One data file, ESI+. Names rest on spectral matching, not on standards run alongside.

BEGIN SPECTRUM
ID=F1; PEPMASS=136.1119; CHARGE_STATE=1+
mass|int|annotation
55.9349|2|
59.9157|1|
72.9379|1|
76.9328|6|
90.9219|1|
90.9479|2|
91.0540|14|C7H7+ (loss of C2H7N)
107.9505|2|
117.9590|3|
119.0486|6|
121.0882|7|C8H11N+•
136.1118|100|C9H14N+ (precursor)
END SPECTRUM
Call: Composition C9H14N+; not identified further. Confidence 1.00. Retention time: 1.3 min.

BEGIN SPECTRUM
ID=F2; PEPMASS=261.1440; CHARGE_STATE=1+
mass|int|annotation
84.0444|36|C4H6NO+ (loss of C7H15NO4)
86.0964|100|C5H12N+ (loss of C6H9NO5)
87.0997|4|
130.0497|15|C5H8NO3+ (loss of C6H13NO2)
132.1017|61|C6H14NO2+ (loss of C5H7NO3)
133.1050|3|
142.0500|5|C6H8NO3+ (loss of C5H13NO2)
198.1122|16|C10H16NO3+ (loss of CH5NO2)
244.1173|11|C11H18NO5+ (loss of NH3)
261.1443|10|C11H21N2O5+ (precursor)
END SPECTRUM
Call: Putatively gamma-Glutamylleucine (C11H20N2O5, [M+H]+): CC(C)CC(NC(=O)CCC(N)C(=O)O)C(=O)O No standard was run, so an isomer is possible. Retention time: 1.0 min.

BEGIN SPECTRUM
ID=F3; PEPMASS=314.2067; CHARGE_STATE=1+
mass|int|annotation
52.9041|3|
67.0523|4|
70.0653|5|C4H8N+
86.0964|20|C5H12N+
95.0603|6|C5H7N2+
109.8617|3|
110.0712|51|C5H8N3+
113.1028|4|
132.1015|6|C6H14NO2+ (loss of C9H14N2O2)
156.0768|15|C6H10N3O2+ (loss of C9H18O2)
268.2008|32|C14H26N3O2+ (loss of CH2O2)
274.3167|4|
275.2817|4|
293.2230|4|
314.2069|100|C15H28N3O4+ (precursor)
END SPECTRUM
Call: Composition C15H28N3O4+; not identified further. Confidence 0.99. Retention time: 1.0 min.

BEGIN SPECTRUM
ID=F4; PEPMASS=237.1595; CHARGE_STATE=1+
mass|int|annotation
52.8989|3|
120.0807|15|C8H10N+ (loss of C5H11NO2)
137.1075|16|C8H13N2+ (loss of C5H8O2)
166.0861|15|C9H12NO2+ (loss of C4H9N)
181.9189|4|
190.1229|7|C12H16NO+ (loss of CH5NO)
237.1593|100|C13H21N2O2+ (precursor)
END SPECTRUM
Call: Composition C13H21N2O2+; not identified further. Confidence 0.99. Retention time: 1.0 min.

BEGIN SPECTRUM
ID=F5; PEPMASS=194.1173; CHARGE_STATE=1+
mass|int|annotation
58.0655|16|C3H8N+ (loss of C8H8O2)
135.0438|61|C8H7O2+ (loss of C3H9N)
136.0475|2|
194.1173|100|C11H16NO2+ (precursor)
END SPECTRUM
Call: Likely formula C11H15NO2 ([M+H]+, ion C11H16NO2+). Confidence 0.92. Retention time: 1.2 min.
Chance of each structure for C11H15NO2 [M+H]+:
1,3-Benzodioxolylbutanamine, CCC(N)Cc1ccc2c(c1)OCO2 0.10
CNC(C)Cc1cccc(C(=O)O)c1 (in silico) 0.06
3-[[ethyl(methyl)amino]methyl]benzoic acid, CCN(C)Cc1cccc(C(=O)O)c1 0.06
none of these 0.78

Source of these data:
Organism: Rattus
MS platform: Q Exactive
Preparation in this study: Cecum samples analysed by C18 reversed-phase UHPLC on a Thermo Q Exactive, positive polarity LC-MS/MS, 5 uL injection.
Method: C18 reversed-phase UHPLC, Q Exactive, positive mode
Material: cecum
Title: SEED - Rat Cecum
Keywords: SEED, CMI, rat, cecum
